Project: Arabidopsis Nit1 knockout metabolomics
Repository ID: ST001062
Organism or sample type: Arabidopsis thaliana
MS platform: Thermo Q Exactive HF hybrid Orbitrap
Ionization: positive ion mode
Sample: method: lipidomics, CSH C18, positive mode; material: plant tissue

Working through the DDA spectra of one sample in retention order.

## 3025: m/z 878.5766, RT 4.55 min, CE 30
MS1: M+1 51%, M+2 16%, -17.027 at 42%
strong (>30%): 601.5192 [C39H69O4+]
medium (5-30%): 71.0857 [C5H11+] 79.0544 [C6H7+] 81.0700 [C6H9+] 85.1014 [C6H13+] 93.0700 [C7H9+] 95.0856 [C7H11+] 109.1012 [C8H13+] 121.1011
weak (<5%): 83.0856 97.1016 107.0856 123.1172 135.1166
Interpretation: [M+NH4]+ of PI 36:3, C45H81O13P (rule-based lipid annotation).

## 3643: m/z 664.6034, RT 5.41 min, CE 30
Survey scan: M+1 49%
strong (>30%): 81.0700 [C6H9+] 93.0700 [C7H9+] 95.0857 [C7H11+] 107.0856 [C8H11+] 109.1013 [C8H13+] 119.0853 [C9H11+] 121.1012 123.1172 [C9H15+] 133.1016 [C10H13+] 135.1170 [C10H15+] 149.1325 [C11H17+]
medium (5-30%): 105.0698 [C8H9+] 147.1168 [C11H15+] 161.1324 [C12H17+]
Interpretation: Ion C45H78NO2+, likely [M+NH4]+ of C45H74O2; structure open. Likely class: Prenol lipids. Estimated probability 0.91.
Candidates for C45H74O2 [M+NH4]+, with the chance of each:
CC(C)=CCCC(C)=CCCC(C)=CCCC(C)C(=O)CCC(C)=CCCC(C)=CCCC(C)=CCCC(C)=CCCC(C)=CCO (0.05)
CC(=CCCC(C)=CCCC(C)=CCCC(C)=CCCC(C)=CCCC(C)=CCCC(C)=CCCC(C)=CCO)CC=CC(C)(C)O (0.04)
CC(C)=CCCC(C)=CCCC(C)=CCCC(C)=CCCC(C)=CCCC(C)=CCCC(C)=CCCC(C)=CCCC1(C)OC1CO (0.04)
CC(C)=CCCC(C)=CCCC(C)=CCCC(C)=CCCC(C)=CCCC1(C)OC1CCC(C)=CCCC(C)=CCCC(C)=CCO (0.04)
not listed (0.83)

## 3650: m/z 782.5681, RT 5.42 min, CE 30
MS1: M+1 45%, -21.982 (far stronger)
strong (>30%): 86.0965 [C5H12N+] 146.9818 [C2H5NaO4P+] 599.5012 [C37H68NaO4+] 723.4938 [C39H73NaO8P+ (C3H9N lost)] 782.5673 [C42H82NNaO8P+ precursor]
medium (5-30%): 81.0700 [C6H9+] 83.0856 [C6H11+] 95.0856 [C7H11+] 109.1014 [C8H13+] 184.0735 577.5192 [C37H69O4+]
weak (<5%): 71.0731 71.0856 [C5H11+] 467.2531
Interpretation: [M+Na]+ of PC 34:1, C42H82NO8P. Estimated probability 0.92.

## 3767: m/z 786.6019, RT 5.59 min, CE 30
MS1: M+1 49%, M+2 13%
strong (>30%): 184.0734 [C5H15NO4P+]
medium (5-30%): 86.0965 [C5H12N+] 786.6011 [C44H85NO8P+ precursor]
weak (<5%): 124.9999 [C2H6O4P+]
Interpretation: [M+H]+ of PC 36:2, C44H84NO8P (rule-based lipid annotation). Sum composition; the individual chains are not resolved.

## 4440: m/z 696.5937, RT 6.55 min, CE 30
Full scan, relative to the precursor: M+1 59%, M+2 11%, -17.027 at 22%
strong (>30%): 165.0912 [C10H13O2+]
weak (<5%): 81.0700 [C6H9+] 95.0856 [C7H11+] 107.0855 109.1013 [C8H13+] 119.0858 121.1014 123.1168 135.1167 137.0963 149.1323 527.4792
Interpretation: Best formula C45H74O4 as [M+NH4]+; not identified further.

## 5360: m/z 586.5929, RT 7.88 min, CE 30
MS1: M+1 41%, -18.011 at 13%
strong (>30%): 81.0700 [C6H9+] 95.0856 [C7H11+] 109.1014 [C8H13+] 121.1013 149.1322 [C11H17+]
medium (5-30%): 83.0856 [C6H11+] 93.0701 [C7H9+] 97.1017 [C7H13+] 107.0856 [C8H11+] 111.1170 [C8H15+] 119.0857 [C9H11+] 123.1168 [C9H15+] 135.1171 [C10H15+] 147.1172 [C11H15+]
Interpretation: Tentative composition C40H76NO+. Estimated probability 0.88.

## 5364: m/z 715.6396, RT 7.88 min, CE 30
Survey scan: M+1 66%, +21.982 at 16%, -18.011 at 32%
strong (>30%): 81.0700 [C6H9+] 93.0700 [C7H9+] 95.0856 [C7H11+] 107.0856 [C8H11+] 109.1013 [C8H13+] 121.1013 123.1170 [C9H15+] 135.1172 [C10H15+] 149.1328 [C11H17+] 163.1482 [C12H19+] 697.6308 [C50H81O+ (H2O lost)] 715.6402 [C50H83O2+ precursor]
medium (5-30%): 119.0859 [C9H11+] 177.1639 [C13H21+]
Interpretation: Tentative composition C50H83O2+. Estimated probability 0.61.

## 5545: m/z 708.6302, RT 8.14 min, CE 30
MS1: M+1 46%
strong (>30%): 279.2321 [C18H31O2+] 395.3675 [C29H47+] 413.3780 [C29H49O+]
medium (5-30%): 81.0700 [C6H9+] 85.1012 [C6H13+] 95.0857 [C7H11+] 97.1013 [C7H13+] 105.0700 [C8H9+] 109.1013 [C8H13+] 123.1170 [C9H15+] 133.1014 [C10H13+] 159.1168 [C12H15+] 241.1954 [C18H25+] 255.2110 [C19H27+]
Interpretation: Ion C47H82NO3+, likely [M+NH4]+ of C47H78O3; structure open. Likely class: Steroids and steroid derivatives. Estimated probability 0.95.

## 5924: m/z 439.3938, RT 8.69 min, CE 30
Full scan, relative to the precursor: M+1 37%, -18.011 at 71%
strong (>30%): 81.0699 [C6H9+] 95.0855 [C7H11+] 97.1012 [C7H13+] 107.0856 [C8H11+] 109.1013 [C8H13+] 119.0857 [C9H11+] 121.1011 123.1169 [C9H15+] 135.1170 [C10H15+] 147.1170 [C11H15+] 149.1325 [C11H17+] 161.1324 [C12H17+] 163.1483 [C12H19+] 439.3932 [C31H51O+ precursor]
Interpretation: Tentative composition C31H51O+. Estimated probability 0.82.

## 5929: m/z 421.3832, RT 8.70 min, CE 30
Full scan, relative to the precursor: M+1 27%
strong (>30%): 95.0855 [C7H11+] 421.3827 [C31H49+ precursor]
medium (5-30%): 81.0700 [C6H9+] 107.0856 [C8H11+] 109.1013 [C8H13+] 121.1012 123.1170 [C9H15+] 135.1168 [C10H15+] 147.1169 [C11H15+] 149.1328 [C11H17+] 161.1327 [C12H17+] 175.1480 [C13H19+] 189.1641 [C14H21+] 203.1795 [C15H23+]
Interpretation: The ion is C31H49+. Estimated probability 0.91.

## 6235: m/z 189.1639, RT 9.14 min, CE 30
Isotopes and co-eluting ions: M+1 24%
strong (>30%): 81.0700 [C6H9+] 119.0857 [C9H11+ (C5H10 lost)] 189.1639 [C14H21+ precursor]
medium (5-30%): 95.0856 [C7H11+ (C7H10 lost)] 105.0700 [C8H9+ (C6H12 lost)] 107.0856 [C8H11+ (C6H10 lost)] 109.1013 [C8H13+ (C6H8 lost)] 133.1012 [C10H13+ (C4H8 lost)] 147.1170 [C11H15+ (C3H6 lost)] 161.1326 [C12H17+ (C2H4 lost)]
weak (<5%): 79.0542 [C6H7+] 91.0542 93.0700 [C7H9+ (C7H12 lost)] 121.1011
Interpretation: The ion is C14H21+. Estimated probability 1.00.

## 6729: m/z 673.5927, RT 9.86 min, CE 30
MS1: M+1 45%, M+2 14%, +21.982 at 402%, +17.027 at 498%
strong (>30%): 81.0700 [C6H9+] 83.0856 [C6H11+] 95.0857 [C7H11+] 107.0855 [C8H11+] 109.1014 [C8H13+] 121.1013 123.1169 [C9H15+] 135.1170 [C10H15+] 147.1171 [C11H15+] 161.1326 [C12H17+] 201.1638 [C15H21+] 393.3522 [C29H45+] 395.3674 [C29H47+] 673.5931 [C47H77O2+ precursor]
Interpretation: The ion is C47H77O2+. This ion alone may not settle the call. Estimated probability 0.91.

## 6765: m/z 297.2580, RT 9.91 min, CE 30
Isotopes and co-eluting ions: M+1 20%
strong (>30%): 297.2581 [C22H33+ precursor]
medium (5-30%): 95.0857 [C7H11+] 109.1014 [C8H13+] 135.1169 [C10H15+] 147.1170 [C11H15+] 159.1169 [C12H15+] 161.1326 [C12H17+] 173.1327 [C13H17+] 187.1483 [C14H19+] 215.1799 [C16H23+ (C6H10 lost)]
weak (<5%): 163.1482 [C12H19+] 189.1641 [C14H21+] 201.1641 [C15H21+ (C7H12 lost)] 213.1640 [C16H21+ (C6H12 lost)]
Interpretation: The ion is C22H33+. Estimated probability 0.92.

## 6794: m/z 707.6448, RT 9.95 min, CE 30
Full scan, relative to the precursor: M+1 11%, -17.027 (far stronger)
strong (>30%): 81.0701 [C6H9+] 95.0857 [C7H11+] 96.0890 107.0856 [C8H11+] 109.1012 [C8H13+] 110.1050 121.1012 135.1167 [C10H15+] 149.1332 [C11H17+] 150.1362 192.1829 204.1827 410.3877 411.3918
Interpretation: The ion is C47H83N2O2+. This ion alone may not settle the call. Estimated probability 0.93.

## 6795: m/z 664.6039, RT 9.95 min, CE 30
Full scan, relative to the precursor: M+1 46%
strong (>30%): 369.3517 [C27H45+]
medium (5-30%): 81.0702 [C6H9+] 95.0856 [C7H11+] 109.1016 [C8H13+] 135.1170 [C10H15+] 147.1172 [C11H15+] 149.1334 [C11H17+] 161.1327 [C12H17+] 175.1487 [C13H19+] 440.2090 496.2691 552.3320 608.3939
weak (<5%): 243.2116 [C18H27+]
Interpretation: Lipid: CE 18:3 (C45H74O2, [M+NH4]+).

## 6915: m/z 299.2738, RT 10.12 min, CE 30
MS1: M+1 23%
strong (>30%): 299.2736 [C22H35+ precursor]
medium (5-30%): 81.0700 [C6H9+] 95.0857 [C7H11+] 107.0856 [C8H11+] 109.1013 [C8H13+] 121.1013 135.1170 [C10H15+] 149.1327 [C11H17+] 161.1326 [C12H17+] 163.1483 [C12H19+] 175.1484 [C13H19+] 189.1640 [C14H21+] 203.1799 [C15H23+ (C7H12 lost)] 217.1955 [C16H25+ (C6H10 lost)]
Interpretation: The ion is C22H35+. Estimated probability 0.98.

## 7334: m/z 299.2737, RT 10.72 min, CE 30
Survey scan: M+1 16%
strong (>30%): 95.0857 [C7H11+] 189.1639 [C14H21+] 299.2737 [C22H35+ precursor]
medium (5-30%): 81.0700 [C6H9+] 107.0858 [C8H11+] 109.1014 [C8H13+] 121.1015 135.1170 [C10H15+] 147.1172 [C11H15+] 149.1328 [C11H17+] 163.1484 [C12H19+] 175.1485 [C13H19+] 203.1796 [C15H23+ (C7H12 lost)] 243.2113 [C18H27+ (C4H8 lost)]
Interpretation: The ion is C22H35+. Estimated probability 0.98.

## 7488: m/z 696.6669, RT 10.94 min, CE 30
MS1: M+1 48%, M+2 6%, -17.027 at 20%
strong (>30%): 81.0700 [C6H9+] 83.0855 [C6H11+] 95.0857 [C7H11+] 97.1014 [C7H13+] 109.1016 [C8H13+] 111.1169 [C8H15+] 121.1008 123.1170 [C9H15+] 135.1169 [C10H15+] 137.1323 [C10H17+] 149.1327 [C11H17+] 163.1487 [C12H19+] 245.2261 [C18H29+] 399.3996 [C29H51+]
Interpretation: Ion C47H86NO2+, likely [M+NH4]+ of C47H82O2; structure open. Likely class: Steroids and steroid derivatives. Estimated probability 0.99.
Candidates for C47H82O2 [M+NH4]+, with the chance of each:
CCCCCC=CCC=CCCCCCCCC(=O)OCCC(CCC(C)C1CCC2C3CCC4CCCCC4(C)C3CCC12C)C(C)C (0.10)
CCCCCCCCCCCCCC=CC=CC(=O)OC1CCC2(C)C(CCC3C2CCC2(C)C(C(C)CCC(CC)C(C)C)CCC32)C1 (0.09)
not listed (0.81)

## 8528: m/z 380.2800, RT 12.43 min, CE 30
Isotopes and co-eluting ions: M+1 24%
strong (>30%): 102.1279 [C6H16N+]
weak (<5%): 80.9479 304.2154
Interpretation: The ion is C22H38NO4+. Estimated probability 0.93.
